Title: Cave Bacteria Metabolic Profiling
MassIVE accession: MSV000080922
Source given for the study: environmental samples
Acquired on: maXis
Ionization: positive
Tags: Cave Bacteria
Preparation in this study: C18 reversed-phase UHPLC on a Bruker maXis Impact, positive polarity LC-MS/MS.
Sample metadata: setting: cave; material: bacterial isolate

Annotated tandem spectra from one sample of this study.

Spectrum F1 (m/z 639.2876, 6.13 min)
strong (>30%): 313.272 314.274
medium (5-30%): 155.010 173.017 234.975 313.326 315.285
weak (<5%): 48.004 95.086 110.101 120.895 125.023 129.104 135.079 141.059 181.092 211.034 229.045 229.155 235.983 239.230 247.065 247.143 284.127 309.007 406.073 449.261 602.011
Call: Not annotated.

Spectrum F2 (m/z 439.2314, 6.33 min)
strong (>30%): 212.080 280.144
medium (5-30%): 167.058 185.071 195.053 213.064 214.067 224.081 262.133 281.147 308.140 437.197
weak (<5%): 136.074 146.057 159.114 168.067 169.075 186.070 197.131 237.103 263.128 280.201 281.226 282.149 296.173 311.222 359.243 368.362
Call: Fragment formulas: 280.144 C17H18N3O+, 212.080 C12H10N3O+. Ion C24H31N4O4+, likely [M+H]+ of C24H30N4O4; structure open. Likely class: Carboxylic acids and derivatives.

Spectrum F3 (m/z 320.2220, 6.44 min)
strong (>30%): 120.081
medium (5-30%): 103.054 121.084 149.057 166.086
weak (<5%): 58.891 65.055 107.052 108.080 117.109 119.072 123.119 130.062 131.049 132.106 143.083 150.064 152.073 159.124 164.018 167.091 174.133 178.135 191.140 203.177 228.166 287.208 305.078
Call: Ion C19H30NO3+, likely [M+H]+ of C19H29NO3; structure open. Likely class: Carboxylic acids and derivatives.
Possible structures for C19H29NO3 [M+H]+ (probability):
  Phe-C10:0, CCCCCCCCCC(=O)NC(Cc1ccccc1)C(=O)O 0.30
  2-(3,7-dimethyloctanoylamino)-3-phenylpropanoic acid, CC(C)CCCC(C)CC(=O)NC(Cc1ccccc1)C(=O)O 0.08
  something else 0.62

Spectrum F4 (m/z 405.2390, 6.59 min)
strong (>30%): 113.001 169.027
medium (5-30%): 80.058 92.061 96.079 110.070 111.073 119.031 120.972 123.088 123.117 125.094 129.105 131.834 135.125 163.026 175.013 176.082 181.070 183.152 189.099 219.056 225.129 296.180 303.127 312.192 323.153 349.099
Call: Ion formula C20H38O6P+; adduct and structure open. This ion alone may not settle the call.

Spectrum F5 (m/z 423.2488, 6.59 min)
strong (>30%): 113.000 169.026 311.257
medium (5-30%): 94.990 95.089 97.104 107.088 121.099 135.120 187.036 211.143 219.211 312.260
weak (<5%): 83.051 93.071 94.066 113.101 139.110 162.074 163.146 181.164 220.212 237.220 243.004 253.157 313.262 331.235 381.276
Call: Fragments: 311.257 C19H35O3+, 219.211 C16H27+, 187.036 C4H12O6P+, 169.026 C4H10O5P+, 113.000 CH6O4P+, 94.990 CH4O3P+. Ion C20H40O7P+, likely [M+H]+ of C20H39O7P; structure open. Likely class: Glycerophospholipids.
Possible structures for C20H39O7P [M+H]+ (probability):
  CCCCCCC=CCCCCCCCC(=O)OCC(O)COP(=O)(O)OC (in silico) 0.18
  something else 0.82

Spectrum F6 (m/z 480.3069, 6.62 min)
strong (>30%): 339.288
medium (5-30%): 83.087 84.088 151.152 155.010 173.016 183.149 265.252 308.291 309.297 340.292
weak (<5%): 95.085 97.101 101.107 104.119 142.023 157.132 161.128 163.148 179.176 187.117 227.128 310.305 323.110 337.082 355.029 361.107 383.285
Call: lysophosphatidylethanolamine; LPE 18:1; C23H46NO7P; [M+H]+. Double-bond position and branching are not determined.

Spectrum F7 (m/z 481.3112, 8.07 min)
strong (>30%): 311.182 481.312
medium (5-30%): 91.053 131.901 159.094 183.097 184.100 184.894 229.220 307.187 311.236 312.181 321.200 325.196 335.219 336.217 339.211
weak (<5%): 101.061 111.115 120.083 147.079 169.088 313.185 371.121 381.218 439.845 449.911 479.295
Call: No annotation.

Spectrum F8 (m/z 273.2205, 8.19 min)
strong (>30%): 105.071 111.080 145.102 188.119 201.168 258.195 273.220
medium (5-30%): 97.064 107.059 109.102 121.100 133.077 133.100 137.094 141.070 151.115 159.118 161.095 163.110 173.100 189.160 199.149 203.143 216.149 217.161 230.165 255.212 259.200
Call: Main product ions: 145.102 C11H13+, 111.080 C7H11O+. Best ion formula, uncertain: C19H29O+.

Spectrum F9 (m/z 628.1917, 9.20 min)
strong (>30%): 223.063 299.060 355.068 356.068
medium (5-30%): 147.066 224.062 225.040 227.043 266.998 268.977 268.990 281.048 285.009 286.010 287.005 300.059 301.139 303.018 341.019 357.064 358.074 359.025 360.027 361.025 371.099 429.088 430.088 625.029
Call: Formula only (level 4): ion C27H34NO16+; adduct uncertain.

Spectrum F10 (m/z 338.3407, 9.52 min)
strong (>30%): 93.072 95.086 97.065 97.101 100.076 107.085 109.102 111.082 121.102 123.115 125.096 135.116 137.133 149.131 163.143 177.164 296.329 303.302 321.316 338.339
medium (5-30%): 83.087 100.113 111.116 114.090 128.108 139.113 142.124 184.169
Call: Tentative: FA 22:1 amide (C22H43NO, [M+H]+). Double-bond position and branching are not determined. Class: fatty acid amide.

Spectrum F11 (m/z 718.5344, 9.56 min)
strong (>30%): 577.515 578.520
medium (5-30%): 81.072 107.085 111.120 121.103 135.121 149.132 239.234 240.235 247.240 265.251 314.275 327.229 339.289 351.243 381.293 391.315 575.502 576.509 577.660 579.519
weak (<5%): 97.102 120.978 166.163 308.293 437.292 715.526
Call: Peaks explained: 265.251 C18H33O+, 247.240 C18H31+. Level 3: PE 34:1 | C39H76NO8P | [M+H]+.
